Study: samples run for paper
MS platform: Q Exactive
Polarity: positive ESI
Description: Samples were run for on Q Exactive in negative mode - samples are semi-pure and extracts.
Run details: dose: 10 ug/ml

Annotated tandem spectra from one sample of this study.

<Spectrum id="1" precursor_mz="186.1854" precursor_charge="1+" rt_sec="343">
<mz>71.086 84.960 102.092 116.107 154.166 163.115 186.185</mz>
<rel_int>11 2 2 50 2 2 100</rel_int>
<assignment>"C5H11+" "" "" "C6H14NO+ (C5H10 lost)" "" "" "precursor"</assignment>
</Spectrum>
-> Ion C11H24NO+, likely [M+H]+ of C11H23NO; structure open.
Ranked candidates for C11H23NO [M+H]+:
CCC(C)CNC(=O)C(C)C(C)C (in silico), p=0.12
N-[(2S)-2-methylbutyl]hexanamide, CCCCCC(=O)NCC(C)CC, p=0.08
3-methyl-N-(2-methylbutyl)pentanamide, CCC(C)CNC(=O)CC(C)CC, p=0.08
N-pentylhexanamide, CCCCCNC(=O)CCCCC, p=0.07
something else, p=0.65

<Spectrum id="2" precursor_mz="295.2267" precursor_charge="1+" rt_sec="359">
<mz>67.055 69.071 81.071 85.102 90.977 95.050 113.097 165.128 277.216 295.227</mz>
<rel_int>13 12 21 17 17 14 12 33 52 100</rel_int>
<assignment>"C5H7+" "C5H9+" "C6H9+" "C6H13+" "" "C6H7O+" "C7H13O+" "C11H17O+" "C18H29O2+ (H2O lost)" "precursor"</assignment>
</Spectrum>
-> Ion C18H31O3+, likely [M+H]+ of C18H30O3; structure open.
Ranked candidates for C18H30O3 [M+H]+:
8-(5-hexylfuran-2-yl)octanoic acid, CCCCCCc1ccc(CCCCCCCC(=O)O)o1, p=0.30
something else, p=0.70

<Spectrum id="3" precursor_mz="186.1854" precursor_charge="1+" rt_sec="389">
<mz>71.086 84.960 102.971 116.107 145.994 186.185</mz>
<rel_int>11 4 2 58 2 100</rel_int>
<assignment>"C5H11+" "" "" "C6H14NO+ (C5H10 lost)" "" "precursor"</assignment>
</Spectrum>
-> Ion C11H24NO+, likely [M+H]+ of C11H23NO; structure open.
Ranked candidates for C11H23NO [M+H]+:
CCC(C)CNC(=O)C(C)C(C)C (in silico), p=0.12
N-[(2S)-2-methylbutyl]hexanamide, CCCCCC(=O)NCC(C)CC, p=0.08
3-methyl-N-(2-methylbutyl)pentanamide, CCC(C)CNC(=O)CC(C)CC, p=0.08
N-pentylhexanamide, CCCCCNC(=O)CCCCC, p=0.07
something else, p=0.65

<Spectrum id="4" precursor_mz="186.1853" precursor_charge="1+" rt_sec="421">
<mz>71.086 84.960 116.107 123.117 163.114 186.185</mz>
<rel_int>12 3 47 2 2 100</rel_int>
<assignment>"C5H11+" "" "C6H14NO+ (C5H10 lost)" "C9H15+ (C2H9NO lost)" "" "precursor"</assignment>
</Spectrum>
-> Ion C11H24NO+, likely [M+H]+ of C11H23NO; structure open.
Ranked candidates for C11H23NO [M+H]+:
CCC(C)CNC(=O)C(C)C(C)C (in silico), p=0.14
3-methyl-N-(2-methylbutyl)pentanamide, CCC(C)CNC(=O)CC(C)CC, p=0.04
2,3-dimethyl-N-(3-methylbutyl)butanamide, CC(C)CCNC(=O)C(C)C(C)C, p=0.03
something else, p=0.79

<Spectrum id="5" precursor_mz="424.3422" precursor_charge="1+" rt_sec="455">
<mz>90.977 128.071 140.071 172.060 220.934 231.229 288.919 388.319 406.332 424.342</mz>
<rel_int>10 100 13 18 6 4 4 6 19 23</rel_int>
<assignment>"" "C6H10NO2+" "C7H10NO2+" "" "" "" "" "" "C25H44NO3+ (H2O lost)" "precursor"</assignment>
</Spectrum>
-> Composition C25H46NO4+; not identified further.

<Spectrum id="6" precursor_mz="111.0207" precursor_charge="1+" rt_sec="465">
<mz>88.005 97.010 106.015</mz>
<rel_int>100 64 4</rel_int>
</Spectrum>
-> Unassigned.

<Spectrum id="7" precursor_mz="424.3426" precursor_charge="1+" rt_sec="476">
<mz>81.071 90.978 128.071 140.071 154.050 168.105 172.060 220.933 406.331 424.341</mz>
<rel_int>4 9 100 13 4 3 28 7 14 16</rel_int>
<assignment>"" "" "C6H10NO2+" "C7H10NO2+" "" "" "C7H10NO4+" "" "C25H44NO3+ (H2O lost)" "precursor"</assignment>
</Spectrum>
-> Composition C25H46NO4+; not identified further.

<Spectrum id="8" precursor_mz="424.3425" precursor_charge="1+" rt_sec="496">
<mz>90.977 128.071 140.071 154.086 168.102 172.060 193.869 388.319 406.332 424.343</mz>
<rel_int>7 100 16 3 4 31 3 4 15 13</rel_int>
<assignment>"" "C6H10NO2+" "C7H10NO2+" "" "" "C7H10NO4+" "" "" "C25H44NO3+ (H2O lost)" "precursor"</assignment>
</Spectrum>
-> Composition C25H46NO4+; not identified further.

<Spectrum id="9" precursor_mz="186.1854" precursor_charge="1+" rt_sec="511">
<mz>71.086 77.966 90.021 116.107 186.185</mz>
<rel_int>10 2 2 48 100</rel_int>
<assignment>"C5H11+" "" "" "C6H14NO+ (C5H10 lost)" "precursor"</assignment>
</Spectrum>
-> Ion C11H24NO+, likely [M+H]+ of C11H23NO; structure open.

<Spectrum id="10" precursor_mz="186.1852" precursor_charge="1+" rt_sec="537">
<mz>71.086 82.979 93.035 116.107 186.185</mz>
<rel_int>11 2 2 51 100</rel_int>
<assignment>"C5H11+" "" "" "C6H14NO+ (C5H10 lost)" "precursor"</assignment>
</Spectrum>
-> Ion C11H24NO+, likely [M+H]+ of C11H23NO; structure open.

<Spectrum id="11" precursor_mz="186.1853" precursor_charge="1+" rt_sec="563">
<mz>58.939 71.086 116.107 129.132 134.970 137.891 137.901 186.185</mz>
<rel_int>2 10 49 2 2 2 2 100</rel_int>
<assignment>"" "C5H11+" "C6H14NO+ (C5H10 lost)" "" "" "" "" "precursor"</assignment>
</Spectrum>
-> Ion C11H24NO+, likely [M+H]+ of C11H23NO; structure open.
